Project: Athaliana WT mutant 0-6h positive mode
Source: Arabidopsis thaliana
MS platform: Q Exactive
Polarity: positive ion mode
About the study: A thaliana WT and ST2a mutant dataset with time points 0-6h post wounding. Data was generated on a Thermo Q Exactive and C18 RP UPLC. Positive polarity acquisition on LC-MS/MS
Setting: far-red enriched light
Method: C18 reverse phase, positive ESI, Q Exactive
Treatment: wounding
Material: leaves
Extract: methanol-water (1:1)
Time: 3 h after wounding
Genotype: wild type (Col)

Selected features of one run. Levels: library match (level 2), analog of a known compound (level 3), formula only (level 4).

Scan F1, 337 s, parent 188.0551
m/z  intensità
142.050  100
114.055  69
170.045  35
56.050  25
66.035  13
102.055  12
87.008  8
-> The ion is C7H10NO5+. Estimated probability 1.00.
Peaks: 170.045 = C7H8NO4+ loss of H2O; 142.050 = C6H8NO3+ loss of CH2O2; 114.055 = C5H8NO2+ loss of C2H2O3; 102.055 = C4H8NO2+ loss of C3H2O3; 87.008 = C3H3O3+; 66.035 = C4H4N+; 56.050 = C3H6N+

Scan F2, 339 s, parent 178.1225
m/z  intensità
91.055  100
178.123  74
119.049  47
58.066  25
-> The ion is C11H16NO+. Estimated probability 1.00.
Candidates for C11H16NO [M]+, with the chance of each: trimethyl-(2-oxo-1-phenylethyl)azanium, C[N+](C)(C)C(C=O)c1ccccc1 (0.09); (4-formylphenyl)methyl-trimethylazanium, C[N+](C)(C)Cc1ccc(C=O)cc1 (0.09); trimethyl(phenacyl)azanium, C[N+](C)(C)CC(=O)c1ccccc1 (0.07); not listed (0.75)
Peaks: 178.123 = C11H16NO+ (precursor); 119.049 = C8H7O+ loss of C3H9N; 91.055 = C7H7+ loss of C4H9NO; 58.066 = C3H8N+

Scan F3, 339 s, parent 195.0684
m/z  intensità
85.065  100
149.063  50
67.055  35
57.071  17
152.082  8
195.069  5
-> The ion is C7H15O4S+. Estimated probability 1.00.
Peaks: 195.069 = C7H15O4S+ (precursor); 149.063 = C6H13O2S+ loss of CH2O2; 85.065 = C5H9O+; 67.055 = C5H7+; 57.071 = C4H9+

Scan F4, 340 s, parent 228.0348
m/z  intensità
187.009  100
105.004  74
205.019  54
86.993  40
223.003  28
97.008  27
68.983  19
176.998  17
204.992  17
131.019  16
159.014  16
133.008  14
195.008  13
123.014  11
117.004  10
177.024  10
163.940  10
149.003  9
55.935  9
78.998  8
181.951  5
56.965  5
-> No confident match or formula.

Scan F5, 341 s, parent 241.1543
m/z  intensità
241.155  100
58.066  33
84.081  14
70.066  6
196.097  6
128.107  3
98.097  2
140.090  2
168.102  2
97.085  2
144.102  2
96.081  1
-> The ion is C12H21N2O3+. Likely class: Carboxylic acids and derivatives. Estimated probability 1.00.
Candidates, with the chance of each: N,N-dimethyl-prolyl-proline, C[N+]1(C)CCCC1C(=O)N1CCCC1C(=O)O as [M]+ (0.30); CN(C)CCC=CC(=O)N1CCCC1C(=O)O as [M+H]+ (in silico) (0.03); not listed (0.67)
Peaks: 241.155 = C12H21N2O3+ (precursor); 196.097 = C10H14NO3+ loss of C2H7N; 168.102 = C9H14NO2+ loss of C3H7NO; 144.102 = C7H14NO2+ loss of C5H7NO; 128.107 = C7H14NO+; 98.097 = C6H12N+; 96.081 = C6H10N+; 84.081 = C5H10N+; 70.066 = C4H8N+; 58.066 = C3H8N+

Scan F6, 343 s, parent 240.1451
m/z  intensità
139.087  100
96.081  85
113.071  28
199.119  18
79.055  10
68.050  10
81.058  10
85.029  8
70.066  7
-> The ion is C10H18N5O2+. Another ion of the same compound would help confirm this. Estimated probability 0.98.
Peaks: 199.119 = C8H15N4O2+ loss of C2H3N; 139.087 = C7H11N2O+; 113.071 = C5H9N2O+; 96.081 = C6H10N+; 85.029 = C4H5O2+; 79.055 = C6H7+; 70.066 = C4H8N+; 68.050 = C4H6N+

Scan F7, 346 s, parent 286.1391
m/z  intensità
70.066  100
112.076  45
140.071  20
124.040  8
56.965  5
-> Ion C12H20N3O5+, likely [M+H]+ of C12H19N3O5; structure open. Likely class: Carboxylic acids and derivatives. Estimated probability 0.96.
Candidates for C12H19N3O5 [M+H]+, with the chance of each: CC(=O)N1CCCC1C(=O)NC(CCC(N)=O)C(=O)O (in silico) (0.15); not listed (0.85)
Peaks: 140.071 = C7H10NO2+; 124.040 = C6H6NO2+; 112.076 = C6H10NO+; 70.066 = C4H8N+

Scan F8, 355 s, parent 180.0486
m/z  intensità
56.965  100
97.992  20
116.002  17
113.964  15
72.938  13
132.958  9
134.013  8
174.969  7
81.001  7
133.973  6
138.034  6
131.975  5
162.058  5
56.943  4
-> Unknown.

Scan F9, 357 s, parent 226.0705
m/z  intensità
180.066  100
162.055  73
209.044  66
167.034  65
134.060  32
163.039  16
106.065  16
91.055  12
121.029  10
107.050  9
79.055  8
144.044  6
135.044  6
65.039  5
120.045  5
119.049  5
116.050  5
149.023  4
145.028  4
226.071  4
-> Level 3: related to the [M+H]+ ion of dopa, NC(Cc1ccc(O)c(O)c1)C(=O)O, with +CO (+27.9949 Da). Ion C10H12NO5+, neutral C10H11NO5. The link is tentative.
Peaks: 226.071 = C10H12NO5+ (precursor); 209.044 = C10H9O5+ loss of NH3; 180.066 = C9H10NO3+ loss of CH2O2; 167.034 = C8H7O4+ loss of C2H5NO; 163.039 = C9H7O3+ loss of CH5NO2; 162.055 = C9H8NO2+ loss of CH2O2 + H2O; 145.028 = C9H5O2+ loss of CH7NO3; 135.044 = C8H7O2+ loss of C2H5NO3; 134.060 = C8H8NO+ loss of C2H4O4; 121.029 = C7H5O2+; 119.049 = C8H7O+; 107.050 = C7H7O+; 106.065 = C7H8N+; 91.055 = C7H7+; 79.055 = C6H7+; 65.039 = C5H5+

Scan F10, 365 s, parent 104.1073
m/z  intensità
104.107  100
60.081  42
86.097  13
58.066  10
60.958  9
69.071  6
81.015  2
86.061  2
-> The ion is C5H14NO+. Estimated probability 0.98.
Peaks: 104.107 = C5H14NO+ (precursor); 86.097 = C5H12N+ loss of H2O; 69.071 = C5H9+ loss of H2O + NH3; 60.081 = C3H10N+ loss of C2H4O; 58.066 = C3H8N+ loss of C2H6O

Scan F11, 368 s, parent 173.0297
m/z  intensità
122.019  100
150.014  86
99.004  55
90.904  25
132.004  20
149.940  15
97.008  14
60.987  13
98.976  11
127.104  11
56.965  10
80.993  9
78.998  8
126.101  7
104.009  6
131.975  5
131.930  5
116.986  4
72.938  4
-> No annotation.

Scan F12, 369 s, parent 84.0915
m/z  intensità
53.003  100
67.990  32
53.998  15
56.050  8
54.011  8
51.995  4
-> Unassigned.

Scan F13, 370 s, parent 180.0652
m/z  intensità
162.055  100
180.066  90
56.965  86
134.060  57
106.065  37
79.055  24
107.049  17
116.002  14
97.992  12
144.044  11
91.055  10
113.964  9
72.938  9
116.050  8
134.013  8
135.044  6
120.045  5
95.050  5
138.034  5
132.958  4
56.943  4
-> The ion is C9H10NO3+. May be an in-source fragment. Estimated probability 0.99.
Peaks: 180.066 = C9H10NO3+ (precursor); 162.055 = C9H8NO2+ loss of H2O; 144.044 = C9H6NO+ loss of 2 H2O; 135.044 = C8H7O2+ loss of CH3NO; 134.060 = C8H8NO+ loss of CH2O2; 120.045 = C7H6NO+ loss of C2H4O2; 116.050 = C8H6N+ loss of CH2O2 + H2O; 107.049 = C7H7O+ loss of C2H3NO2; 106.065 = C7H8N+ loss of C2H2O3; 95.050 = C6H7O+ loss of C3H3NO2; 91.055 = C7H7+ loss of C2H3NO3; 79.055 = C6H7+

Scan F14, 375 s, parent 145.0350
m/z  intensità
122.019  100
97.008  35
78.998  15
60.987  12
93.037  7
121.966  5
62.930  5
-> Unknown.

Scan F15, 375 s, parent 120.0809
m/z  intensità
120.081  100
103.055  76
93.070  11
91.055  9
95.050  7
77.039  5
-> The ion is C8H10N+. Estimated probability 1.00.
Peaks: 120.081 = C8H10N+ (precursor); 103.055 = C8H7+ loss of NH3; 93.070 = C7H9+ loss of HCN; 91.055 = C7H7+ loss of CH3N; 77.039 = C6H5+ loss of C2H5N

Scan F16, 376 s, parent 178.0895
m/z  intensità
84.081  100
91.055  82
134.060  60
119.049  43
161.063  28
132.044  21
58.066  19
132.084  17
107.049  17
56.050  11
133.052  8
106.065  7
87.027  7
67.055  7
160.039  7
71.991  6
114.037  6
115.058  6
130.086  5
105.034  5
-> Ion C7H16NO2S+, likely [M+H]+ of C7H15NO2S; structure open. Likely class: Carboxylic acids and derivatives. Estimated probability 0.99.
Candidates for C7H15NO2S [M+H]+, with the chance of each: Dihomomethionine, CSCCCCC(N)C(=O)O (0.20); not listed (0.80)
Peaks: 161.063 = C7H13O2S+ loss of NH3; 132.084 = C6H14NS+ loss of CH2O2; 130.086 = C6H12NO2+ loss of CH4S; 115.058 = C6H11S+ loss of CH5NO2; 114.037 = C5H8NS+ loss of C2H8O2; 106.065 = C7H8N+ loss of H8O2S; 91.055 = C7H7+ loss of H9NO2S; 87.027 = C4H7S+ loss of C3H9NO2; 84.081 = C5H10N+ loss of C2H6O2S; 71.991 = C2H2NS+; 67.055 = C5H7+; 58.066 = C3H8N+; 56.050 = C3H6N+

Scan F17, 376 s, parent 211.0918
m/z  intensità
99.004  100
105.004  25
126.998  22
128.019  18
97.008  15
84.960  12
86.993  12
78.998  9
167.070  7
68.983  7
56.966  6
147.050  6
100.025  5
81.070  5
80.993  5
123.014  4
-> Unassigned.

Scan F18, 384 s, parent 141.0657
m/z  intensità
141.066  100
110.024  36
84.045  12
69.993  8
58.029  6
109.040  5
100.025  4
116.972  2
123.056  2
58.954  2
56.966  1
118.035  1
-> The ion is C6H9N2O2+. Estimated probability 1.00.
Peaks: 141.066 = C6H9N2O2+ (precursor); 123.056 = C6H7N2O+ loss of H2O; 110.024 = C5H4NO2+ loss of CH5N; 109.040 = C5H5N2O+ loss of CH4O; 84.045 = C4H6NO+ loss of C2H3NO; 69.993 = C2NO2+ loss of C4H9N; 58.029 = C2H4NO+ loss of C4H5NO

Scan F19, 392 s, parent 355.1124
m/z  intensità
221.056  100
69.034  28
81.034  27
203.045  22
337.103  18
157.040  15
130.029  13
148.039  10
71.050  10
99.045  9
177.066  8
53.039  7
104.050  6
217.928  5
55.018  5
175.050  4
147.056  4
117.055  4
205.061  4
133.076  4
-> Ion C15H19N2O8+, likely [M+H]+ of C15H18N2O8; structure open. Estimated probability 0.93.
Peaks: 337.103 = C15H17N2O7+ loss of H2O; 221.056 = C10H9N2O4+; 205.061 = C10H9N2O3+; 203.045 = C10H7N2O3+; 177.066 = C9H9N2O2+; 175.050 = C9H7N2O2+; 157.040 = C9H5N2O+; 148.039 = C8H6NO2+; 147.056 = C8H7N2O+; 133.076 = C8H9N2+; 117.055 = C5H9O3+; 104.050 = C7H6N+; 99.045 = C5H7O2+; 81.034 = C5H5O+; 71.050 = C4H7O+; 69.034 = C4H5O+; 55.018 = C3H3O+; 53.039 = C4H5+

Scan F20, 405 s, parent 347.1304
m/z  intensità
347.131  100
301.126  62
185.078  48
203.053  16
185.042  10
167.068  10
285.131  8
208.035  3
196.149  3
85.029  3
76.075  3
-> Ion C13H24NaO9+, likely [M+Na]+ of C13H24O9; structure open. Estimated probability 0.97.
Candidates for C13H24O9 [M+Na]+, with the chance of each: O=C(O)C(O)CCCCCOC1OC(CO)C(O)C(O)C1O (in silico) (0.11); not listed (0.89)
Peaks: 347.131 = C13H24NaO9+ (precursor); 301.126 = C12H22NaO7+ loss of CH2O2; 285.131 = C12H22NaO6+ loss of CH2O3; 203.053 = C6H12NaO6+; 185.078 = C7H14NaO4+; 185.042 = C6H10NaO5+; 167.068 = C7H12NaO3+; 85.029 = C4H5O2+

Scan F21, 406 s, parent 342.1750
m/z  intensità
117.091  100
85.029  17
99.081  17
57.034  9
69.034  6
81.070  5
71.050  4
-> Ion C13H28NO9+, likely [M+NH4]+ of C13H24O9; structure open. Estimated probability 0.93.
Peaks: 117.091 = C6H13O2+; 99.081 = C6H11O+; 85.029 = C4H5O2+; 81.070 = C6H9+; 71.050 = C4H7O+; 69.034 = C4H5O+; 57.034 = C3H5O+

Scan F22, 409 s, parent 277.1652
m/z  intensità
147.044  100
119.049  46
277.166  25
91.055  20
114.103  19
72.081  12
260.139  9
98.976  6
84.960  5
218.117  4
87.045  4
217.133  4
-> [M+H]+ of Coumaroyl agmatine (C14H20N4O2); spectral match. NC(N)=NCCCCNC(=O)C=Cc1ccc(O)cc1 No standard was run, so an isomer is possible.
Peaks: 277.166 = C14H21N4O2+ (precursor); 260.139 = C14H18N3O2+ loss of NH3; 218.117 = C13H16NO2+ loss of CH5N3; 217.133 = C13H17N2O+ loss of CH4N2O; 147.044 = C9H7O2+ coumaroyl acylium; 119.049 = C8H7O+; 114.103 = C5H12N3+; 91.055 = C7H7+ benzyl/tropylium; 72.081 = C4H10N+

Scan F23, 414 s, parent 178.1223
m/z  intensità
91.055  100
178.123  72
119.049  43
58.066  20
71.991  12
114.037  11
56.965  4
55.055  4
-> The ion is C11H16NO+. Estimated probability 1.00.
Candidates for C11H16NO [M]+, with the chance of each: trimethyl-(2-oxo-1-phenylethyl)azanium, C[N+](C)(C)C(C=O)c1ccccc1 (0.09); (4-formylphenyl)methyl-trimethylazanium, C[N+](C)(C)Cc1ccc(C=O)cc1 (0.09); trimethyl(phenacyl)azanium, C[N+](C)(C)CC(=O)c1ccccc1 (0.07); not listed (0.75)
Peaks: 178.123 = C11H16NO+ (precursor); 119.049 = C8H7O+ loss of C3H9N; 91.055 = C7H7+ loss of C4H9NO; 58.066 = C3H8N+; 55.055 = C4H7+

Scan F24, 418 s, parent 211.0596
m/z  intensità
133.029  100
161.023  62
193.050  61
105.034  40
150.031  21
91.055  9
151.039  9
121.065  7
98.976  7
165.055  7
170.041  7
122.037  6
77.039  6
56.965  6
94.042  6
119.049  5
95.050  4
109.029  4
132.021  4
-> Level 3: related to the [M+H]+ ion of IsoFerulic acid, COc1ccc(C=CC(=O)O)cc1O, with +O (+15.9949 Da). Likely C10H10O5, observed as [M+H]+. Likely change: an extra oxygen (hydroxylated or oxidized form). The link is tentative.
Peaks: 193.050 = C10H9O4+ loss of H2O; 165.055 = C9H9O3+ loss of CH2O2; 161.023 = C9H5O3+ loss of CH6O2; 151.039 = C8H7O3+ loss of C2H4O2; 150.031 = C8H6O3+•; 133.029 = C8H5O2+ loss of C2H6O3; 121.065 = C8H9O+ loss of C2H2O4; 119.049 = C8H7O+ loss of C2H4O4; 109.029 = C6H5O2+; 105.034 = C7H5O+; 91.055 = C7H7+; 77.039 = C6H5+

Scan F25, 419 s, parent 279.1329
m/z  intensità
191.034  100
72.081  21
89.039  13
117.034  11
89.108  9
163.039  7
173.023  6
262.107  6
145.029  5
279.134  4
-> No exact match. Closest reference: Caffeoyl putrescin, NCCCCNC(=O)C=Cc1ccc(O)c(O)c1 ([M+H]+ 251.1390), shifted by +27.9949 (+CO). Ion C14H19N2O4+, neutral C14H18N2O4. The scaffold is a hypothesis.
Peaks: 279.134 = C14H19N2O4+ (precursor); 191.034 = C10H7O4+ loss of C4H12N2; 163.039 = C9H7O3+; 145.029 = C9H5O2+; 117.034 = C8H5O+; 89.108 = C4H13N2+; 89.039 = C7H5+; 72.081 = C4H10N+
